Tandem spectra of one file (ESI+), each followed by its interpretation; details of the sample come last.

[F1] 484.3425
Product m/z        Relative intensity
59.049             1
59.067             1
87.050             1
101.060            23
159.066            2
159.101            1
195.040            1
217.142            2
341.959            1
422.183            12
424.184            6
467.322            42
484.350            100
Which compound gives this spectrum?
No annotation. Retention 15.9 min.

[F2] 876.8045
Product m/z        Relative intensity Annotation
265.250            1
575.502            2
576.507            2
577.518            56                 C37H69O4+
578.526            2
579.528            3
602.522            2
603.532            34                 C39H71O4+
605.547            2
859.773            2
876.800            100                precursor
Identity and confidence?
triacylglycerol; TG 52:2; C55H102O6; [M+NH4]+. Retention 11.3 min.

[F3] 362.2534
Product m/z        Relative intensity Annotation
76.041             6
81.070             4
95.086             6                  C7H11+
109.102            4
121.102            4                  C9H13+
215.180            9                  C16H23+ (C2H13NO6 lost)
233.190            14                 C16H25O+ (C2H11NO5 lost)
251.200            31                 C16H27O2+ (C2H9NO4 lost)
280.227            7                  C17H30NO2+ (CH6O4 lost)
308.221            30                 C18H30NO3+ (3 H2O lost)
326.233            100                C18H32NO4+ (2 H2O lost)
327.253            6
344.241            22
362.255            46                 precursor
Which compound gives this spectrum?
Likely formula C18H35NO6 ([M+H]+, ion C18H36NO6+). Likely class: Carboxylic acids and derivatives. Retention 11.2 min.
Ranked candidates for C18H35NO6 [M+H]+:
O=C(O)CNC(=O)CCCCCCCC(O)C(O)CCCCCCO (in silico) (0.19)
other (0.81)

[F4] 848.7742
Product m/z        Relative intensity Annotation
313.271            1
549.486            29                 C35H65O4+
550.482            1
551.503            11                 C35H67O4+
563.511            1
575.502            38                 C37H67O4+
576.509            1
577.518            20                 C37H69O4+
603.535            6                  C39H71O4+
789.474            1
831.742            2                  C53H99O6+ (NH3 lost)
846.055            1
848.767            100                precursor
Identity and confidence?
Best ion formula, uncertain: C53H102NO6+. Retention 12.1 min.

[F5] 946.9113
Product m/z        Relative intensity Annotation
369.349            4
575.501            6
577.518            4                  C37H69O4+
603.537            10
645.614            7
647.634            100                C43H83O3+
649.650            26                 C43H85O3+
673.649            47                 C45H85O3+
675.664            11                 C45H87O3+
929.857            2
929.894            9                  C61H117O5+ (NH3 lost)
946.914            85                 precursor
Which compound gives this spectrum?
Best ion formula, uncertain: C61H120NO5+. Retention 11.9 min.

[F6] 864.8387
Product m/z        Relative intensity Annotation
563.539            23                 C37H71O3+
565.555            70                 C37H73O3+
577.518            17
579.533            4                  C37H71O4+
591.571            100                C39H75O3+
593.585            3
605.547            3
619.601            2
847.810            15                 C55H107O5+ (NH3 lost)
864.837            59                 precursor
Identity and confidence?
Best ion formula, uncertain: C55H110NO5+. Retention 11.2 min.

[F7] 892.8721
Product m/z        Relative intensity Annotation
369.353            5                  C27H45+
549.486            6
563.542            6                  C37H71O3+
577.522            13
591.566            36
593.584            100                C39H77O3+
605.549            11
619.602            93                 C41H79O3+
621.617            17                 C41H81O3+
647.634            14                 C43H83O3+
827.660            10
857.691            5
857.718            8
875.840            20                 C57H111O5+ (NH3 lost)
Identity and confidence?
Best ion formula, uncertain: C57H114NO5+. Retention 11.6 min.

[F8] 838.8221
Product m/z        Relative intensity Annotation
537.523            22                 C35H69O3+
551.505            9
565.555            100                C37H73O3+
579.535            7
593.589            4                  C39H77O3+
621.622            1
655.626            1
761.515            2
780.552            1
821.803            9
838.821            36                 precursor
What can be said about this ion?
Best ion formula, uncertain: C53H108NO5+. Retention 11.2 min.

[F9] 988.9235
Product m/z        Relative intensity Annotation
575.500            5
577.523            2                  C37H69O4+
603.535            18                 C39H71O4+
605.554            1                  C39H73O4+
687.627            8                  C45H83O4+
689.645            26                 C45H85O4+
691.660            11                 C45H87O4+
703.659            1                  C46H87O4+
715.658            9                  C47H87O4+
717.677            4                  C47H89O4+
743.696            1
953.902            1
971.913            1
988.923            100                precursor
Annotation?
triacylglycerol; TG 60:2; C63H118O6; [M+NH4]+. Sum composition; the individual chains are not resolved. Retention 11.7 min.

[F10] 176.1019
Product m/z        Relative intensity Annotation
58.068             3
59.075             2
68.051             1
70.067             70
86.061             2                  C4H8NO+ (C2H6N2O2 lost)
113.071            33                 C5H9N2O+ (CH5NO2 lost)
114.055            6                  C5H8NO2+ (CH6N2O lost)
115.086            6                  C5H11N2O+ (CH3NO2 lost)
116.071            4                  C5H10NO2+ from *CCCC(N)C(=O)O
118.087            38                 C5H12NO2+ from *CCCC(N)C(=O)O
141.065            2                  C6H9N2O2+ (H2O + NH3 lost)
157.974            2
159.076            100                C6H11N2O3+ (NH3 lost)
176.102            34                 precursor
Which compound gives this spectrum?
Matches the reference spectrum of Citrulline. Formula C6H13N3O3, ion [M+H]+, structure NC(=O)NCCCC(N)C(=O)O. Class: Carboxylic acids and derivatives. Retention 17.9 min.

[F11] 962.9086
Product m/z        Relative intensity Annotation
549.489            2                  C35H65O4+
563.511            1
577.518            20                 C37H69O4+
605.554            3                  C39H73O4+
661.613            4                  C43H81O4+
663.628            22                 C43H83O4+
677.649            1
689.643            24                 C45H85O4+
691.659            4                  C45H87O4+
703.654            1
717.675            1
880.751            1
962.909            100                precursor
Which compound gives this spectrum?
[M+NH4]+ of TG 58:1, C61H116O6 (rule-based lipid annotation). Only the total of carbons and double bonds is known. Retention 11.7 min.

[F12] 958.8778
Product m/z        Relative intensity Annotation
573.486            2                  C37H65O4+
575.505            5                  C37H67O4+
577.518            1                  C37H69O4+
601.519            9                  C39H69O4+
603.533            7                  C39H71O4+
657.586            4                  C43H77O4+
659.597            18                 C43H79O4+
661.612            16                 C43H81O4+
663.627            1                  C43H83O4+
685.614            7                  C45H81O4+
687.630            4                  C45H83O4+
940.941            2
941.851            3                  C61H113O6+ (NH3 lost)
958.880            100                precursor
Best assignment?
Lipid: TG 58:3 (C61H112O6, [M+NH4]+). Retention 11.2 min.

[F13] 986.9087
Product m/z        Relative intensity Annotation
575.503            1                  C37H67O4+
577.524            1
601.519            16                 C39H69O4+
603.533            5                  C39H71O4+
663.629            1
685.615            3                  C45H81O4+
687.629            23                 C45H83O4+
689.644            17                 C45H85O4+
713.642            3                  C47H85O4+
715.655            1
968.970            2
969.886            3                  C63H117O6+ (NH3 lost)
983.766            1
986.910            100                precursor
What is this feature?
triacylglycerol; TG 60:3; C63H116O6; [M+NH4]+. Only the total of carbons and double bonds is known. Retention 11.4 min.

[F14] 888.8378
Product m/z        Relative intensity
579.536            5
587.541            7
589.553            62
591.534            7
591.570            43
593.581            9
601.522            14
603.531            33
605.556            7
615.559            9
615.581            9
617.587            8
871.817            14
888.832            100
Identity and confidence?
No annotation. Retention 11.1 min.

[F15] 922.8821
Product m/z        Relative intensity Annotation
523.468            5
537.489            11                 C34H65O4+
551.505            6                  C35H67O4+
575.493            2
577.521            2
579.534            2                  C37H71O4+
601.512            3
621.589            6
635.597            6                  C41H79O4+
649.613            29                 C42H81O4+
651.610            2
663.623            15
677.640            10
922.877            100                precursor
What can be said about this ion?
triacylglycerol; TG 55:0; C58H112O6; [M+NH4]+. Retention 11.5 min.

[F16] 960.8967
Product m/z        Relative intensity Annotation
263.238            1
575.503            16                 C37H67O4+
577.519            4                  C37H69O4+
603.533            8                  C39H71O4+
605.549            1                  C39H73O4+
659.598            4                  C43H79O4+
661.612            18                 C43H81O4+
663.627            16                 C43H83O4+
675.630            1
687.625            22                 C45H83O4+
689.645            6                  C45H85O4+
943.864            1
960.896            100                precursor
What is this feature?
[M+NH4]+ of TG 58:2, C61H114O6 (rule-based lipid annotation). Sum composition; the individual chains are not resolved. Retention 11.4 min.

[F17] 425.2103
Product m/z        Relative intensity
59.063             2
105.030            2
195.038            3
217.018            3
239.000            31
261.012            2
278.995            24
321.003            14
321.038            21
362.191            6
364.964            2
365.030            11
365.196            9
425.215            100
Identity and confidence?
No annotation. Retention 14.4 min.

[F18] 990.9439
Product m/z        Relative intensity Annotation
549.486            1
577.518            18                 C37H69O4+
603.021            1
605.550            12                 C39H73O4+
661.610            1
663.627            1
689.644            12                 C45H85O4+
691.660            25                 C45H87O4+
703.657            1
705.677            1                  C46H89O4+
717.676            21                 C47H89O4+
719.692            3                  C47H91O4+
745.708            1
990.943            100                precursor
Best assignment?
triacylglycerol; TG 60:1; C63H120O6; [M+NH4]+. Sum composition; the individual chains are not resolved. Retention 12.0 min.

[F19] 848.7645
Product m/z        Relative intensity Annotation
239.234            1
313.266            1
339.282            1
548.480            1
549.487            27                 C35H65O4+
551.504            11                 C35H67O4+
563.513            1
575.503            34                 C37H67O4+
577.516            17
603.533            6                  C39H71O4+
790.609            1
831.729            1
831.763            1
848.765            100                precursor
What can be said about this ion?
[M+NH4]+ of TG 50:2, C53H98O6 (rule-based lipid annotation). Sum composition; the individual chains are not resolved. Retention 11.2 min.

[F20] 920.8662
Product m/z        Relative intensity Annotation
535.475            4                  C34H63O4+
549.487            3                  C35H65O4+
551.507            3                  C35H67O4+
577.517            6                  C37H69O4+
607.564            2                  C39H75O4+
619.572            6
621.582            10                 C40H77O4+
647.596            16                 C42H79O4+
649.611            14                 C42H81O4+
661.612            3                  C43H81O4+
663.624            3
675.633            4                  C44H83O4+
677.643            3                  C44H85O4+
920.864            100                precursor
What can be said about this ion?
[M+NH4]+ of TG 55:1, C58H110O6 (rule-based lipid annotation). Only the total of carbons and double bonds is known. Retention 11.3 min.

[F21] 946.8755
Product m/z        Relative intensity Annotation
547.471            1                  C35H63O4+
561.486            1                  C36H65O4+
575.505            8                  C37H67O4+
577.518            5                  C37H69O4+
603.533            4                  C39H71O4+
605.551            1                  C39H73O4+
645.583            3                  C42H77O4+
647.596            13                 C42H79O4+
649.611            10                 C42H81O4+
659.596            1                  C43H79O4+
661.614            2                  C43H81O4+
673.613            13                 C44H81O4+
675.625            8
946.876            100                precursor
Annotation?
triacylglycerol; TG 57:2; C60H112O6; [M+NH4]+. Retention 11.3 min.

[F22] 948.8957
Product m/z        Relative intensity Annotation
549.483            3
563.497            4
577.522            9                  C37H69O4+
647.587            4                  C41H77NO4+•
649.613            18                 C42H81O4+
651.620            4
661.613            4                  C43H81O4+
663.631            5                  C43H83O4+
675.627            17                 C44H83O4+
677.648            15                 C44H85O4+
689.642            6                  C45H85O4+
703.654            3
705.681            2
948.893            100                precursor
What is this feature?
Ion formula C60H118NO6+; adduct and structure open. Likely class: Glycerolipids. Retention 11.5 min.

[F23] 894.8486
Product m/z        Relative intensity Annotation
509.457            2                  C32H61O4+
523.469            2
537.486            1
551.505            2                  C35H67O4+
565.518            1                  C36H69O4+
579.535            17                 C37H71O4+
593.550            8                  C38H73O4+
594.584            1
607.566            36                 C39H75O4+
621.584            8                  C40H77O4+
635.595            4                  C41H79O4+
649.612            6                  C42H81O4+
663.623            1
894.846            100                precursor
Annotation?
Lipid: TG 53:0 (C56H108O6, [M+NH4]+). Sum composition; the individual chains are not resolved. Retention 11.2 min.

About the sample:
Sample origin: Homo sapiens
Time: baseline
Method: positive mode
Treatment: before aromatase inhibitor therapy
Clinical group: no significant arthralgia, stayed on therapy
Material: serum
Dataset: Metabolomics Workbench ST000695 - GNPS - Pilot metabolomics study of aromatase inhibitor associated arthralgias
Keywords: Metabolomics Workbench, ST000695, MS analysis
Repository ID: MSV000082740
